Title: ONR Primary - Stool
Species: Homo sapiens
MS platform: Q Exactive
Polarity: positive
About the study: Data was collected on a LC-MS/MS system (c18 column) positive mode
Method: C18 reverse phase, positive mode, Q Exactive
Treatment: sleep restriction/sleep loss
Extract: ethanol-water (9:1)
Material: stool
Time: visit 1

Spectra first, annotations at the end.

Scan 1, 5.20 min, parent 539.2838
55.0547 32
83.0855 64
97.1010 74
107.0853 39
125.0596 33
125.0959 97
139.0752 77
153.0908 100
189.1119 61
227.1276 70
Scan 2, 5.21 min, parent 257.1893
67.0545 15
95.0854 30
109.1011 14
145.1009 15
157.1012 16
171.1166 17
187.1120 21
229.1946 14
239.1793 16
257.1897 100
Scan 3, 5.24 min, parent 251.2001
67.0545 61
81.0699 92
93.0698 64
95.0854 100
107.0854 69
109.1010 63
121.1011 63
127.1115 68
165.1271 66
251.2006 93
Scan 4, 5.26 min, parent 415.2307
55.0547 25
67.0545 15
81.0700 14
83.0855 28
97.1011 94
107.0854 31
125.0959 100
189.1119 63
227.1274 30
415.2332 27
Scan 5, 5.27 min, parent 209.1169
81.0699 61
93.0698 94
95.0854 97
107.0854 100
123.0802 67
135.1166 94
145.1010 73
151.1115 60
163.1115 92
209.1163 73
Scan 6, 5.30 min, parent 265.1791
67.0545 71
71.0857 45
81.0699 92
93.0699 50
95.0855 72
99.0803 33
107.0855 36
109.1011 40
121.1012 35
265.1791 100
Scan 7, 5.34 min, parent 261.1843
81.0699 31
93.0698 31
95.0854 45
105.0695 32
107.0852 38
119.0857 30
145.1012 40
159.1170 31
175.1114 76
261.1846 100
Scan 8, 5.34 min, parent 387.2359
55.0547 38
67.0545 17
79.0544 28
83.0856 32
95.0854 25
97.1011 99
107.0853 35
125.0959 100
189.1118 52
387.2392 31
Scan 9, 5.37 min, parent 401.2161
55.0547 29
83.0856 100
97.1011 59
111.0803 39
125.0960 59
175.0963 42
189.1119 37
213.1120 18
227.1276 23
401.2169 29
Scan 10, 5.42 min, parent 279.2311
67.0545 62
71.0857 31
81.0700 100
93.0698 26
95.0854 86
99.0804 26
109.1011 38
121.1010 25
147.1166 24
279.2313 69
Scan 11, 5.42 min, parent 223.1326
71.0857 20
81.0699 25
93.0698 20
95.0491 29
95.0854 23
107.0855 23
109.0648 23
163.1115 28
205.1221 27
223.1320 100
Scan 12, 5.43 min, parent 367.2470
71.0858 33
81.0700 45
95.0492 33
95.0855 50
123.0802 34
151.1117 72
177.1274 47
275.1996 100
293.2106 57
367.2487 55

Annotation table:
1 (539.2838): The ion is C28H43O10+. (p = 0.93).
Annotated peaks: 227.1276 C12H19O4+; 189.1119 C9H17O4+; 153.0908 C9H13O2+; 139.0752 C8H11O2+; 125.0596 C7H9O2+; 107.0853 C8H11+; 97.1010 C7H13+; 83.0855 C6H11+; 55.0547 C4H7+
2 (257.1893): The ion is C18H25O+.
Annotated peaks: 257.1897 precursor; 239.1793 C18H23+; 229.1946 C17H25+; 187.1120 C13H15O+; 171.1166 C13H15+; 157.1012 C12H13+; 145.1009 C11H13+; 109.1011 C8H13+; 95.0854 C7H11+; 67.0545 C5H7+
3 (251.2001): The ion is C16H27O2+.
Annotated peaks: 251.2006 precursor; 165.1271 C11H17O+; 127.1115 C8H15O+; 109.1010 C8H13+; 107.0854 C8H11+; 95.0854 C7H11+; 93.0698 C7H9+; 81.0699 C6H9+; 67.0545 C5H7+
4 (415.2307): The ion is C21H35O8+.
Annotated peaks: 415.2332 precursor; 227.1274 C12H19O4+; 189.1119 C9H17O4+; 107.0854 C8H11+; 97.1011 C7H13+; 83.0855 C6H11+; 81.0700 C6H9+; 67.0545 C5H7+; 55.0547 C4H7+
5 (209.1169): The ion is C12H17O3+.
Annotated peaks: 209.1163 precursor; 163.1115 C11H15O+; 151.1115 C10H15O+; 145.1010 C11H13+; 135.1166 C10H15+; 107.0854 C8H11+; 95.0854 C7H11+; 93.0698 C7H9+; 81.0699 C6H9+
6 (265.1791): The ion is C16H25O3+.
Annotated peaks: 265.1791 precursor; 109.1011 C8H13+; 107.0855 C8H11+; 99.0803 C6H11O+; 95.0855 C7H11+; 93.0699 C7H9+; 81.0699 C6H9+; 71.0857 C5H11+; 67.0545 C5H7+
7 (261.1843): The ion is C17H25O2+.
Annotated peaks: 261.1846 precursor; 175.1114 C12H15O+; 159.1170 C12H15+; 145.1012 C11H13+; 119.0857 C9H11+; 107.0852 C8H11+; 105.0695 C8H9+; 95.0854 C7H11+; 93.0698 C7H9+; 81.0699 C6H9+
8 (387.2359): The ion is C20H35O7+. (p = 1.00).
Annotated peaks: 387.2392 precursor; 189.1118 C9H17O4+; 107.0853 C8H11+; 97.1011 C7H13+; 95.0854 C7H11+; 83.0856 C6H11+; 79.0544 C6H7+; 67.0545 C5H7+; 55.0547 C4H7+
9 (401.2161): Tentative composition C20H33O8+. (p = 0.70).
Annotated peaks: 401.2169 precursor; 227.1276 C12H19O4+; 213.1120 C11H17O4+; 189.1119 C9H17O4+; 175.0963 C8H15O4+; 111.0803 C7H11O+; 97.1011 C7H13+; 83.0856 C6H11+; 55.0547 C4H7+
10 (279.2311): The ion is C18H31O2+. Likely class: Fatty Acyls. (p = 1.00).
Annotated peaks: 279.2313 precursor; 147.1166 C11H15+; 109.1011 C8H13+; 99.0804 C6H11O+; 95.0854 C7H11+; 93.0698 C7H9+; 81.0700 C6H9+; 71.0857 C5H11+; 67.0545 C5H7+
11 (223.1326): The ion is C13H19O3+.
Annotated peaks: 223.1320 precursor; 205.1221 C13H17O2+; 163.1115 C11H15O+; 109.0648 C7H9O+; 107.0855 C8H11+; 95.0854 C7H11+; 95.0491 C6H7O+; 93.0698 C7H9+; 81.0699 C6H9+; 71.0857 C5H11+
12 (367.2470): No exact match. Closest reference: FA 18:2;O3 ([M+H-H2O]+ 311.2217), shifted by +56.0262 (+C3H4O). That gives C21H35O5+. The link is tentative.
Annotated peaks: 367.2487 precursor; 293.2106 C18H29O3+; 275.1996 C18H27O2+; 177.1274 C12H17O+; 151.1117 C10H15O+; 95.0855 C7H11+; 95.0492 C6H7O+; 81.0700 C6H9+
